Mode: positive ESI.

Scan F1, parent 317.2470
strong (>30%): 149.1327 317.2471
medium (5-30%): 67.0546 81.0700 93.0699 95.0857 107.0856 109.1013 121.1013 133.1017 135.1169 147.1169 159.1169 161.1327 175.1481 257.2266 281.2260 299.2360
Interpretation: The ion is C21H33O2+. Estimated probability 1.00. RT = 4.9 min.
Annotated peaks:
67.0546 = C5H7+
81.0700 = C6H9+
93.0699 = C7H9+
95.0857 = C7H11+
107.0856 = C8H11+
109.1013 = C8H13+
121.1013 = C9H13+ (C12H20O2 lost)
133.1017 = C10H13+ (C11H20O2 lost)
135.1169 = C10H15+ (C11H18O2 lost)
147.1169 = C11H15+ (C10H18O2 lost)
149.1327 = C11H17+ (C10H16O2 lost)
159.1169 = C12H15+ (C9H18O2 lost)
161.1327 = C12H17+ (C9H16O2 lost)
175.1481 = C13H19+ (C8H14O2 lost)
257.2266 = C19H29+ (C2H4O2 lost)
281.2260 = C21H29+ (2 H2O lost)
299.2360 = C21H31O+ (H2O lost)
317.2471 = precursor

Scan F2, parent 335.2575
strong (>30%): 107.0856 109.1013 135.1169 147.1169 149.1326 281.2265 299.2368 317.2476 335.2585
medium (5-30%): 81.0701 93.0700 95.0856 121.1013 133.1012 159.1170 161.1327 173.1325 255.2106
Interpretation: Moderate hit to 11-Keto-pregnanediol, CC(O)C1CCC2C3CCC4CC(O)CCC4(C)C3C(=O)CC12C; C21H34O3 as [M+H]+. The formula is firmer than the structure. Class: Steroids and steroid derivatives. RT = 4.9 min.
Annotated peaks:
95.0856 = C7H11+
107.0856 = C8H11+
109.1013 = C8H13+
121.1013 = C9H13+
133.1012 = C10H13+
135.1169 = C10H15+
147.1169 = C11H15+ (C10H20O3 lost)
149.1326 = C11H17+ (C10H18O3 lost)
159.1170 = C12H15+ (C9H20O3 lost)
161.1327 = C12H17+ (C9H18O3 lost)
173.1325 = C13H17+ (C8H18O3 lost)
255.2106 = C19H27+ (C2H8O3 lost)
281.2265 = C21H29+ (3 H2O lost)
299.2368 = C21H31O+ (2 H2O lost)
317.2476 = C21H33O2+ (H2O lost)
335.2585 = precursor

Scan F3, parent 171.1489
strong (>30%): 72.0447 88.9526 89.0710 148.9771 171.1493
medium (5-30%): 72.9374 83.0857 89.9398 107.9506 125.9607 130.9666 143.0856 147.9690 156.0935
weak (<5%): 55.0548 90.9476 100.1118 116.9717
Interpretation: The ion is C9H19N2O+. Estimated probability 0.96. RT = 4.9 min.
Structure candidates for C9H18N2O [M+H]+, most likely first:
3-Cyclohexyl-1,1-dimethylurea, CN(C)C(=O)NC1CCCCC1 0.37
none of these 0.63
Annotated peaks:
72.0447 = C3H6NO+ (C6H13N lost)
83.0857 = C6H11+ (C3H8N2O lost)
89.0710 = C3H9N2O+ (C6H10 lost)
171.1493 = precursor

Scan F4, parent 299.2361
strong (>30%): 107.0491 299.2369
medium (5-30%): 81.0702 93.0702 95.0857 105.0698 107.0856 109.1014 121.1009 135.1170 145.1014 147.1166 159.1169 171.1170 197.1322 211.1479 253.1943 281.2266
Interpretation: The ion is C21H31O+. Estimated probability 1.00. RT = 4.9 min.
Annotated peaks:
81.0702 = C6H9+
93.0702 = C7H9+
95.0857 = C7H11+
105.0698 = C8H9+ (C13H22O lost)
107.0491 = C7H7O+ (C14H24 lost)
107.0856 = C8H11+ (C13H20O lost)
109.1014 = C8H13+ (C13H18O lost)
121.1009 = C9H13+ (C12H18O lost)
135.1170 = C10H15+ (C11H16O lost)
145.1014 = C11H13+ (C10H18O lost)
147.1166 = C11H15+ (C10H16O lost)
159.1169 = C12H15+ (C9H16O lost)
171.1170 = C13H15+ (C8H16O lost)
197.1322 = C15H17+ (C6H14O lost)
211.1479 = C16H19+ (C5H12O lost)
253.1943 = C19H25+ (C2H6O lost)
281.2266 = C21H29+ (H2O lost)
299.2369 = precursor

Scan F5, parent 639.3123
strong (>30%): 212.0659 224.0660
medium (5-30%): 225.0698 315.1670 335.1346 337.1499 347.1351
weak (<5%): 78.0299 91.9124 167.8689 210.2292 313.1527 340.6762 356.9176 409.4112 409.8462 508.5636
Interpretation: No confident match or formula. RT = 5.0 min

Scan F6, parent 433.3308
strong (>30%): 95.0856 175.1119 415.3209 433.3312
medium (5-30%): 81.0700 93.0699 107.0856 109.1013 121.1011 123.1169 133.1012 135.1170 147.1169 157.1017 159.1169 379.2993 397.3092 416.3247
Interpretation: The ion is C27H45O4+. Class: Steroids and steroid derivatives. Estimated probability 1.00. RT = 5.0 min.
Annotated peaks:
81.0700 = C6H9+
93.0699 = C7H9+
95.0856 = C7H11+
107.0856 = C8H11+
109.1013 = C8H13+
121.1011 = C9H13+
123.1169 = C9H15+
133.1012 = C10H13+
135.1170 = C10H15+
147.1169 = C11H15+
157.1017 = C12H13+
159.1169 = C12H15+
175.1119 = C12H15O+
379.2993 = C27H39O+ (3 H2O lost)
397.3092 = C27H41O2+ (2 H2O lost)
415.3209 = C27H43O3+ (H2O lost)
433.3312 = precursor

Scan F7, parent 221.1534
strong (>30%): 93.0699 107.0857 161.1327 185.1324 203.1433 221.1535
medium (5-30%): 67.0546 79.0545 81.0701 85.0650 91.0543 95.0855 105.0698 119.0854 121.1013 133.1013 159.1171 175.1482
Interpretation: The ion is C14H21O2+. Estimated probability 1.00. RT = 5.0 min.
Annotated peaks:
67.0546 = C5H7+ (C9H14O2 lost)
79.0545 = C6H7+ (C8H14O2 lost)
81.0701 = C6H9+ (C8H12O2 lost)
85.0650 = C5H9O+ (C9H12O lost)
91.0543 = C7H7+ (C7H14O2 lost)
93.0699 = C7H9+ (C7H12O2 lost)
95.0855 = C7H11+ (C7H10O2 lost)
105.0698 = C8H9+ (C6H12O2 lost)
107.0857 = C8H11+ (C6H10O2 lost)
119.0854 = C9H11+ (C5H10O2 lost)
121.1013 = C9H13+ (C5H8O2 lost)
133.1013 = C10H13+ (C4H8O2 lost)
159.1171 = C12H15+ (C2H6O2 lost)
161.1327 = C12H17+ (C2H4O2 lost)
175.1482 = C13H19+ (CH2O2 lost)
185.1324 = C14H17+ (2 H2O lost)
203.1433 = C14H19O+ (H2O lost)
221.1535 = precursor

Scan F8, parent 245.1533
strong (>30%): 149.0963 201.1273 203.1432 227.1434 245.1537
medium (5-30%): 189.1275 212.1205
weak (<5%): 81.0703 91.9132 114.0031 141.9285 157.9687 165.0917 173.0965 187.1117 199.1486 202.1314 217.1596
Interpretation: The ion is C16H21O2+. Class: Benzopyrans. Estimated probability 1.00. RT = 5.0 min.
Annotated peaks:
81.0703 = C6H9+ (C10H12O2 lost)
149.0963 = C10H13O+ (C6H8O lost)
165.0917 = C10H13O2+ (C6H8 lost)
187.1117 = C13H15O+ (C3H6O lost)
189.1275 = C13H17O+ (C3H4O lost)
199.1486 = C15H19+ (CH2O2 lost)
201.1273 = C14H17O+ (C2H4O lost)
203.1432 = C14H19O+ (C2H2O lost)
227.1434 = C16H19O+ (H2O lost)
245.1537 = precursor

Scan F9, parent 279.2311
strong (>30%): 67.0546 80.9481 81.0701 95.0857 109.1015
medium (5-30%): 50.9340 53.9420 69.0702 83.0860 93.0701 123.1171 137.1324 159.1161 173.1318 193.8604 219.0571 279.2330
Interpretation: The ion is C18H31O2+. Class: Fatty Acyls. Estimated probability 1.00. RT = 5.0 min.
Annotated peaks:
67.0546 = C5H7+
69.0702 = C5H9+
81.0701 = C6H9+ (C12H22O2 lost)
83.0860 = C6H11+ (C12H20O2 lost)
93.0701 = C7H9+ (C11H22O2 lost)
95.0857 = C7H11+ (C11H20O2 lost)
109.1015 = C8H13+ (C10H18O2 lost)
123.1171 = C9H15+ (C9H16O2 lost)
137.1324 = C10H17+ (C8H14O2 lost)
279.2330 = precursor

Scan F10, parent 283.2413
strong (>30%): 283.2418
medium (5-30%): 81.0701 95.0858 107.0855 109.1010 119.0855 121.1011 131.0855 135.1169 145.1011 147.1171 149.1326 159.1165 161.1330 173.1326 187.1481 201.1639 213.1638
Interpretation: The ion is C21H31+. Estimated probability 0.95. RT = 5.1 min.
Structure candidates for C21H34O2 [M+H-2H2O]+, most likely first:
C=CC1CCC2C3C(O)CC4CC(O)CCC4(C)C3CCC12C 0.16
C=CC1CCC2C3CCC4CC(O)CCC4(C)C3CC(O)C12C 0.09
none of these 0.75
Annotated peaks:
81.0701 = C6H9+
95.0858 = C7H11+ (C14H20 lost)
107.0855 = C8H11+ (C13H20 lost)
109.1010 = C8H13+ (C13H18 lost)
119.0855 = C9H11+ (C12H20 lost)
121.1011 = C9H13+ (C12H18 lost)
131.0855 = C10H11+ (C11H20 lost)
135.1169 = C10H15+ (C11H16 lost)
145.1011 = C11H13+ (C10H18 lost)
147.1171 = C11H15+ (C10H16 lost)
149.1326 = C11H17+ (C10H14 lost)
159.1165 = C12H15+ (C9H16 lost)
161.1330 = C12H17+ (C9H14 lost)
173.1326 = C13H17+ (C8H14 lost)
187.1481 = C14H19+ (C7H12 lost)
201.1639 = C15H21+ (C6H10 lost)
213.1638 = C16H21+ (C5H10 lost)
283.2418 = precursor

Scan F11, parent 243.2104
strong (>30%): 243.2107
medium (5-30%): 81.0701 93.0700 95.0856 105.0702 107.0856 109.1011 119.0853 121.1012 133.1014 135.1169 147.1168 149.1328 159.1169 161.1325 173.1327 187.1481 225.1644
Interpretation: The ion is C18H27+. Estimated probability 1.00. RT = 5.1 min.
Annotated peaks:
81.0701 = C6H9+ (C12H18 lost)
93.0700 = C7H9+ (C11H18 lost)
95.0856 = C7H11+ (C11H16 lost)
105.0702 = C8H9+ (C10H18 lost)
107.0856 = C8H11+ (C10H16 lost)
109.1011 = C8H13+ (C10H14 lost)
119.0853 = C9H11+ (C9H16 lost)
121.1012 = C9H13+ (C9H14 lost)
133.1014 = C10H13+ (C8H14 lost)
135.1169 = C10H15+ (C8H12 lost)
147.1168 = C11H15+ (C7H12 lost)
149.1328 = C11H17+ (C7H10 lost)
159.1169 = C12H15+ (C6H12 lost)
161.1325 = C12H17+ (C6H10 lost)
173.1327 = C13H17+ (C5H10 lost)
187.1481 = C14H19+ (C4H8 lost)
243.2107 = precursor

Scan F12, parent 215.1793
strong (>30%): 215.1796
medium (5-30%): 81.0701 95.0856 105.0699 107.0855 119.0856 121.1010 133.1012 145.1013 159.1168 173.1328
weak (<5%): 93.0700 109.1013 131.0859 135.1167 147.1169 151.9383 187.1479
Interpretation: The ion is C16H23+. Possibly formed in the source. Estimated probability 1.00. RT = 5.1 min.
Annotated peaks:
81.0701 = C6H9+ (C10H14 lost)
93.0700 = C7H9+ (C9H14 lost)
95.0856 = C7H11+ (C9H12 lost)
105.0699 = C8H9+ (C8H14 lost)
107.0855 = C8H11+ (C8H12 lost)
109.1013 = C8H13+ (C8H10 lost)
119.0856 = C9H11+ (C7H12 lost)
121.1010 = C9H13+ (C7H10 lost)
131.0859 = C10H11+ (C6H12 lost)
133.1012 = C10H13+ (C6H10 lost)
135.1167 = C10H15+ (C6H8 lost)
145.1013 = C11H13+ (C5H10 lost)
147.1169 = C11H15+ (C5H8 lost)
159.1168 = C12H15+ (C4H8 lost)
173.1328 = C13H17+ (C3H6 lost)
187.1479 = C14H19+ (C2H4 lost)
215.1796 = precursor

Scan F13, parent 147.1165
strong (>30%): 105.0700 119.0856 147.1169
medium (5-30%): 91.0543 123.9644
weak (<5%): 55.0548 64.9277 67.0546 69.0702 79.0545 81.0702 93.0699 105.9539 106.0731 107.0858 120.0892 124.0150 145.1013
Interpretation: The ion is C11H15+. Estimated probability 1.00. RT = 5.1 min.
Annotated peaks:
55.0548 = C4H7+ (C7H8 lost)
67.0546 = C5H7+ (C6H8 lost)
69.0702 = C5H9+ (C6H6 lost)
79.0545 = C6H7+ (C5H8 lost)
81.0702 = C6H9+ (C5H6 lost)
91.0543 = C7H7+ (C4H8 lost)
93.0699 = C7H9+ (C4H6 lost)
105.0700 = C8H9+ (C3H6 lost)
119.0856 = C9H11+ (C2H4 lost)
147.1169 = precursor

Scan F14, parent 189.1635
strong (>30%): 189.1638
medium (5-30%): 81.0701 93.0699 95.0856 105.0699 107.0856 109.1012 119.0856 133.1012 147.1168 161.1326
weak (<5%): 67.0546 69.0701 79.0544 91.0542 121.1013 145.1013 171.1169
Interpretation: The ion is C14H21+. Estimated probability 1.00. RT = 5.1 min.
Annotated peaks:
67.0546 = C5H7+ (C9H14 lost)
69.0701 = C5H9+ (C9H12 lost)
79.0544 = C6H7+ (C8H14 lost)
81.0701 = C6H9+ (C8H12 lost)
91.0542 = C7H7+ (C7H14 lost)
93.0699 = C7H9+ (C7H12 lost)
95.0856 = C7H11+ (C7H10 lost)
105.0699 = C8H9+ (C6H12 lost)
107.0856 = C8H11+ (C6H10 lost)
109.1012 = C8H13+ (C6H8 lost)
119.0856 = C9H11+ (C5H10 lost)
121.1013 = C9H13+ (C5H8 lost)
133.1012 = C10H13+ (C4H8 lost)
145.1013 = C11H13+ (C3H8 lost)
147.1168 = C11H15+ (C3H6 lost)
161.1326 = C12H17+ (C2H4 lost)
189.1638 = precursor

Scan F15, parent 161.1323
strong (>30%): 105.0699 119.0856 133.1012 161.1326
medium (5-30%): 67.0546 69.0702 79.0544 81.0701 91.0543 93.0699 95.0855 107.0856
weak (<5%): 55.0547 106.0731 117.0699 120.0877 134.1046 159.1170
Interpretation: The ion is C12H17+. Estimated probability 0.99. RT = 5.1 min.
Annotated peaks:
55.0547 = C4H7+ (C8H10 lost)
67.0546 = C5H7+ (C7H10 lost)
69.0702 = C5H9+ (C7H8 lost)
79.0544 = C6H7+ (C6H10 lost)
81.0701 = C6H9+ (C6H8 lost)
91.0543 = C7H7+ (C5H10 lost)
93.0699 = C7H9+ (C5H8 lost)
95.0855 = C7H11+ (C5H6 lost)
105.0699 = C8H9+ (C4H8 lost)
107.0856 = C8H11+ (C4H6 lost)
119.0856 = C9H11+ (C3H6 lost)
133.1012 = C10H13+ (C2H4 lost)
161.1326 = precursor

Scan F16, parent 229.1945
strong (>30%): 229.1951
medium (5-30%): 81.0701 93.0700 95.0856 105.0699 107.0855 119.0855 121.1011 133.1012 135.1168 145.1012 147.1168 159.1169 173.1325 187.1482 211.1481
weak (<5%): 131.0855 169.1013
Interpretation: The ion is C17H25+. Estimated probability 0.99. RT = 5.1 min.
Annotated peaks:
81.0701 = C6H9+ (C11H16 lost)
93.0700 = C7H9+ (C10H16 lost)
95.0856 = C7H11+ (C10H14 lost)
105.0699 = C8H9+ (C9H16 lost)
107.0855 = C8H11+ (C9H14 lost)
119.0855 = C9H11+ (C8H14 lost)
121.1011 = C9H13+ (C8H12 lost)
131.0855 = C10H11+ (C7H14 lost)
133.1012 = C10H13+ (C7H12 lost)
135.1168 = C10H15+ (C7H10 lost)
145.1012 = C11H13+ (C6H12 lost)
147.1168 = C11H15+ (C6H10 lost)
159.1169 = C12H15+ (C5H10 lost)
173.1325 = C13H17+ (C4H8 lost)
187.1482 = C14H19+ (C3H6 lost)
229.1951 = precursor

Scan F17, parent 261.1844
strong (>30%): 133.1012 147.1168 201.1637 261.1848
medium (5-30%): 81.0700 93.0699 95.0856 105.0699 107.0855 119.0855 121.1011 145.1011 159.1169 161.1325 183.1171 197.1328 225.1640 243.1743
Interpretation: The ion is C17H25O2+. Estimated probability 1.00. RT = 5.1 min.
Annotated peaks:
81.0700 = C6H9+ (C11H16O2 lost)
93.0699 = C7H9+ (C10H16O2 lost)
95.0856 = C7H11+ (C10H14O2 lost)
105.0699 = C8H9+ (C9H16O2 lost)
107.0855 = C8H11+ (C9H14O2 lost)
119.0855 = C9H11+ (C8H14O2 lost)
121.1011 = C9H13+ (C8H12O2 lost)
133.1012 = C10H13+ (C7H12O2 lost)
145.1011 = C11H13+ (C6H12O2 lost)
147.1168 = C11H15+ (C6H10O2 lost)
159.1169 = C12H15+ (C5H10O2 lost)
161.1325 = C12H17+ (C5H8O2 lost)
183.1171 = C14H15+ (C3H10O2 lost)
197.1328 = C15H17+ (C2H8O2 lost)
201.1637 = C15H21+ (C2H4O2 lost)
225.1640 = C17H21+ (2 H2O lost)
243.1743 = C17H23O+ (H2O lost)
261.1848 = precursor

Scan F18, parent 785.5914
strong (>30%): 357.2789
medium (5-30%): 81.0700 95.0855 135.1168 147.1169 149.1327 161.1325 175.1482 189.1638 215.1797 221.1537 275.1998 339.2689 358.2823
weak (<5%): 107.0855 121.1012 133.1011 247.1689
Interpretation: The ion is C48H81O8+. Class: Steroids and steroid derivatives. Estimated probability 1.00. RT = 5.1 min.
Structure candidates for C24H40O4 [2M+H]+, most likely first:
Hyodeoxycholic acid, CC(CCC(=O)O)C1CCC2C3CC(O)C4CC(O)CCC4(C)C3CCC12C 0.30
ChenoDeoxyCholic acid, CC(CCC(=O)O)C1CCC2C3C(O)CC4CC(O)CCC4(C)C3CCC12C 0.12
CC(CCC(=O)O)C1CCC2C3CCC4CC(O)CCC4(C)C3C(O)CC12C 0.04
none of these 0.54
Annotated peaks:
81.0700 = C6H9+
95.0855 = C7H11+
107.0855 = C8H11+
121.1012 = C9H13+
133.1011 = C10H13+
135.1168 = C10H15+
147.1169 = C11H15+
149.1327 = C11H17+
161.1325 = C12H17+
175.1482 = C13H19+
189.1638 = C14H21+
215.1797 = C16H23+
221.1537 = C14H21O2+
247.1689 = C16H23O2+
275.1998 = C18H27O2+
339.2689 = C24H35O+
357.2789 = C24H37O2+

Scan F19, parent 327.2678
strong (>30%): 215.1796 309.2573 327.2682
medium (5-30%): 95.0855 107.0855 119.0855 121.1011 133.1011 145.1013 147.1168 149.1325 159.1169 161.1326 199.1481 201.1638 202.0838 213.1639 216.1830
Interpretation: The ion is C23H35O+. Class: Steroids and steroid derivatives. Estimated probability 1.00. RT = 5.1 min.
Structure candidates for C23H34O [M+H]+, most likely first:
C=C1C=CCC23CCC4C(CCC5CC(O)CCC54C)C2CCC13 0.07
C#CC(C)C1CCC2C3CC=C4CC(O)CCC4(C)C3CCC12C 0.06
CC1CC(O)CC2CCC3=C4CCC5CCCCC5C4=CCC3C12 0.03
none of these 0.84
Annotated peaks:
95.0855 = C7H11+
107.0855 = C8H11+
119.0855 = C9H11+
121.1011 = C9H13+
133.1011 = C10H13+ (C13H22O lost)
145.1013 = C11H13+ (C12H22O lost)
147.1168 = C11H15+ (C12H20O lost)
149.1325 = C11H17+ (C12H18O lost)
159.1169 = C12H15+ (C11H20O lost)
161.1326 = C12H17+ (C11H18O lost)
199.1481 = C15H19+ (C8H16O lost)
201.1638 = C15H21+ (C8H14O lost)
213.1639 = C16H21+ (C7H14O lost)
215.1796 = C16H23+ (C7H12O lost)
309.2573 = C23H33+ (H2O lost)
327.2682 = precursor

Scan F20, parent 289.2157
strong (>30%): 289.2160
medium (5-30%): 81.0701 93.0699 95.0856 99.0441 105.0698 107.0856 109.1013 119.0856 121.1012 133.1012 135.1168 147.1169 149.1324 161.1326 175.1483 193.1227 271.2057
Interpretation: The ion is C19H29O2+. Estimated probability 1.00. RT = 5.1 min.
Annotated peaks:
81.0701 = C6H9+
93.0699 = C7H9+ (C12H20O2 lost)
95.0856 = C7H11+ (C12H18O2 lost)
99.0441 = C5H7O2+ (C14H22 lost)
105.0698 = C8H9+ (C11H20O2 lost)
107.0856 = C8H11+ (C11H18O2 lost)
109.1013 = C8H13+ (C11H16O2 lost)
119.0856 = C9H11+ (C10H18O2 lost)
121.1012 = C9H13+ (C10H16O2 lost)
133.1012 = C10H13+ (C9H16O2 lost)
135.1168 = C10H15+ (C9H14O2 lost)
147.1169 = C11H15+ (C8H14O2 lost)
149.1324 = C11H17+ (C8H12O2 lost)
161.1326 = C12H17+ (C7H12O2 lost)
175.1483 = C13H19+ (C6H10O2 lost)
193.1227 = C12H17O2+ (C7H12 lost)
271.2057 = C19H27O+ (H2O lost)
289.2160 = precursor

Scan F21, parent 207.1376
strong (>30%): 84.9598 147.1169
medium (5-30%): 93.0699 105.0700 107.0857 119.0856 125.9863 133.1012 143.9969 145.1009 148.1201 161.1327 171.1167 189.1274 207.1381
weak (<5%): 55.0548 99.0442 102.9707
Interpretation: The ion is C13H19O2+. Estimated probability 1.00. RT = 5.1 min.
Annotated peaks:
93.0699 = C7H9+ (C6H10O2 lost)
105.0700 = C8H9+ (C5H10O2 lost)
107.0857 = C8H11+ (C5H8O2 lost)
119.0856 = C9H11+ (C4H8O2 lost)
133.1012 = C10H13+ (C3H6O2 lost)
145.1009 = C11H13+ (C2H6O2 lost)
147.1169 = C11H15+ (C2H4O2 lost)
161.1327 = C12H17+ (CH2O2 lost)
171.1167 = C13H15+ (2 H2O lost)
189.1274 = C13H17O+ (H2O lost)
207.1381 = precursor

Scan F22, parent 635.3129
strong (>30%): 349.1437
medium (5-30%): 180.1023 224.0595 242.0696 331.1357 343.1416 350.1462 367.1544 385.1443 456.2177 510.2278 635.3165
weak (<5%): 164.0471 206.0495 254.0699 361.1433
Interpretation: Not annotated. RT = 5.2 min

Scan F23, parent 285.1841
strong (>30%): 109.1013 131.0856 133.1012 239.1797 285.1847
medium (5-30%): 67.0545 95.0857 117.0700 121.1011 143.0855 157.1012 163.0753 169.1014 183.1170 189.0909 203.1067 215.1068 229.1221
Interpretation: The ion is C19H25O2+. Estimated probability 1.00. RT = 5.2 min.
Annotated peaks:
67.0545 = C5H7+
95.0857 = C7H11+ (C12H14O2 lost)
109.1013 = C8H13+ (C11H12O2 lost)
117.0700 = C9H9+ (C10H16O2 lost)
121.1011 = C9H13+ (C10H12O2 lost)
131.0856 = C10H11+ (C9H14O2 lost)
133.1012 = C10H13+ (C9H12O2 lost)
143.0855 = C11H11+ (C8H14O2 lost)
157.1012 = C12H13+ (C7H12O2 lost)
163.0753 = C10H11O2+ (C9H14 lost)
169.1014 = C13H13+ (C6H12O2 lost)
183.1170 = C14H15+ (C5H10O2 lost)
189.0909 = C12H13O2+ (C7H12 lost)
203.1067 = C13H15O2+ (C6H10 lost)
215.1068 = C14H15O2+ (C5H10 lost)
229.1221 = C15H17O2+ (C4H8 lost)
239.1797 = C18H23+ (CH2O2 lost)
285.1847 = precursor

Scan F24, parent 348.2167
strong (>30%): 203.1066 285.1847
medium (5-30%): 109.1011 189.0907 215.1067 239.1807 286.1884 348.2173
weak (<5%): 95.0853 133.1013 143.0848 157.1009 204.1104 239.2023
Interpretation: Ion C20H30NO4+, likely [M+NH4]+ of C20H26O4; structure open. Class: Prenol lipids. Estimated probability 0.99. RT = 5.2 min.
Structure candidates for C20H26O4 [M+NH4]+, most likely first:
CC(C(=O)O)c1ccc2c(c1)CCC1C(C)(C(=O)O)CCCC21C 0.36
none of these 0.64
Annotated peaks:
109.1011 = C8H13+
189.0907 = C12H13O2+ (C8H17NO2 lost)
203.1066 = C13H15O2+ (C7H15NO2 lost)
215.1067 = C14H15O2+ (C6H15NO2 lost)
239.1807 = C18H23+ (C2H7NO4 lost)
285.1847 = C19H25O2+ (CH5NO2 lost)
348.2173 = precursor

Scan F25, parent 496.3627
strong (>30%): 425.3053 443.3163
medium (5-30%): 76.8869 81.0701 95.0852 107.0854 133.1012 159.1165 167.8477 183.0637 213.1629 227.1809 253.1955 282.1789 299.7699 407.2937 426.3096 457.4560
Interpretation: Ion C28H50NO6+, likely [M+NH4]+ of C28H46O6; structure open. Class: Steroids and steroid derivatives. Estimated probability 0.92. RT = 5.2 min.
Structure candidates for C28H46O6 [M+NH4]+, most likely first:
CC(CC=CC(CO)CC(=O)O)C1CCC2C3C(O)CC4CC(O)CCC4(C)C3CC(O)C12C 0.17
none of these 0.83
Annotated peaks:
81.0701 = C6H9+
95.0852 = C7H11+
107.0854 = C8H11+
133.1012 = C10H13+
159.1165 = C12H15+
253.1955 = C19H25+
407.2937 = C28H39O2+ (H11NO4 lost)
425.3053 = C28H41O3+ (H9NO3 lost)
443.3163 = C28H43O4+ (2 H2O + NH3 lost)

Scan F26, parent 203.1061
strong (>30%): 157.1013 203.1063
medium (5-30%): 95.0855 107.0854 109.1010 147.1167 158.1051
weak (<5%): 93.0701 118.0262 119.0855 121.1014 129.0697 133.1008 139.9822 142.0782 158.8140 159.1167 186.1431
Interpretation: The ion is C13H15O2+. Estimated probability 0.99. RT = 5.2 min.
Annotated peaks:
95.0855 = C7H11+ (C6H4O2 lost)
107.0854 = C8H11+ (C5H4O2 lost)
133.1008 = C10H13+ (C3H2O2 lost)
147.1167 = C11H15+ (C2O2 lost)
157.1013 = C12H13+ (CH2O2 lost)
203.1063 = precursor

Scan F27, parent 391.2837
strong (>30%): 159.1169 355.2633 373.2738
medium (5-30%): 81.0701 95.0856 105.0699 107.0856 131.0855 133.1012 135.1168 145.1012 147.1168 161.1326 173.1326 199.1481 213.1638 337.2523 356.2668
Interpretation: Ion C24H39O4+, likely [M+H]+ of C24H38O4; structure open. Class: Steroids and steroid derivatives. Estimated probability 0.81. RT = 5.3 min.
Structure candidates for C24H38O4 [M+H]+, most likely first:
CC(CCC(=O)O)C1CCC2C3CC(=O)C4CC(O)CCC4(C)C3CCC12C 0.09
3beta,7beta-Dihydroxychol-5-en-24-oic Acid, CC(CCC(=O)O)C1CCC2C3C(O)C=C4CC(O)CCC4(C)C3CCC12C 0.05
none of these 0.86
Annotated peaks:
81.0701 = C6H9+
95.0856 = C7H11+
105.0699 = C8H9+
107.0856 = C8H11+
131.0855 = C10H11+
133.1012 = C10H13+
135.1168 = C10H15+
145.1012 = C11H13+
147.1168 = C11H15+
159.1169 = C12H15+
161.1326 = C12H17+
173.1326 = C13H17+
199.1481 = C15H19+ (C9H20O4 lost)
213.1638 = C16H21+ (C8H18O4 lost)
337.2523 = C24H33O+ (3 H2O lost)
355.2633 = C24H35O2+ (2 H2O lost)
373.2738 = C24H37O3+ (H2O lost)

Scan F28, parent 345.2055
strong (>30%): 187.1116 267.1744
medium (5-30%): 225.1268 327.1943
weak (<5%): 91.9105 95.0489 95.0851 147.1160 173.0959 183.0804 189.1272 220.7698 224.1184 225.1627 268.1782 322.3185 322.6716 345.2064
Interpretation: Ion C21H29O4+, likely [M+H]+ of C21H28O4; structure open. Class: Prenol lipids. Estimated probability 0.97. RT = 5.3 min.
Structure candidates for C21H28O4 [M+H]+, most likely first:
COC(=O)C1(C)CCCC2(C)c3ccc(C(C)C)cc3C(=O)C(O)C12 0.14
Methyl 15-hydroxy-7-oxodehydroabietate, COC(=O)C1(C)CCCC2(C)c3ccc(C(C)(C)O)cc3C(=O)CC12 0.06
none of these 0.80
Annotated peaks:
173.0959 = C12H13O+ (C9H16O3 lost)
183.0804 = C13H11O+ (C8H18O3 lost)
187.1116 = C13H15O+ (C8H14O3 lost)
225.1268 = C16H17O+ (C5H12O3 lost)
267.1744 = C19H23O+ (C2H6O3 lost)
327.1943 = C21H27O3+ (H2O lost)
345.2064 = precursor

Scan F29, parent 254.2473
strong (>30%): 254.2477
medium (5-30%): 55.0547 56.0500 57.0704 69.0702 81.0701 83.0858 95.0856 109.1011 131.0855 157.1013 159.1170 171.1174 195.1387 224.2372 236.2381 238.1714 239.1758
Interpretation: The ion is C16H32NO+. Estimated probability 0.95. RT = 5.3 min.
Annotated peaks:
55.0547 = C4H7+ (C12H25NO lost)
56.0500 = C3H6N+ (C13H26O lost)
57.0704 = C4H9+ (C12H23NO lost)
69.0702 = C5H9+ (C11H23NO lost)
81.0701 = C6H9+ (C10H23NO lost)
83.0858 = C6H11+ (C10H21NO lost)
95.0856 = C7H11+ (C9H21NO lost)
109.1011 = C8H13+ (C8H19NO lost)
224.2372 = C15H30N+ (CH2O lost)
236.2381 = C16H30N+ (H2O lost)
254.2477 = precursor

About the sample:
Organism or sample type: Rattus norvegicus
Mass spectrometer: Q Exactive
Preparation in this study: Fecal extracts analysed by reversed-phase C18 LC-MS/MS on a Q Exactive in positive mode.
Material: feces
Setting: normal light-dark cycle
Treatment: prebiotic diet
Title: ONR Primary - Rat - fecal
MassIVE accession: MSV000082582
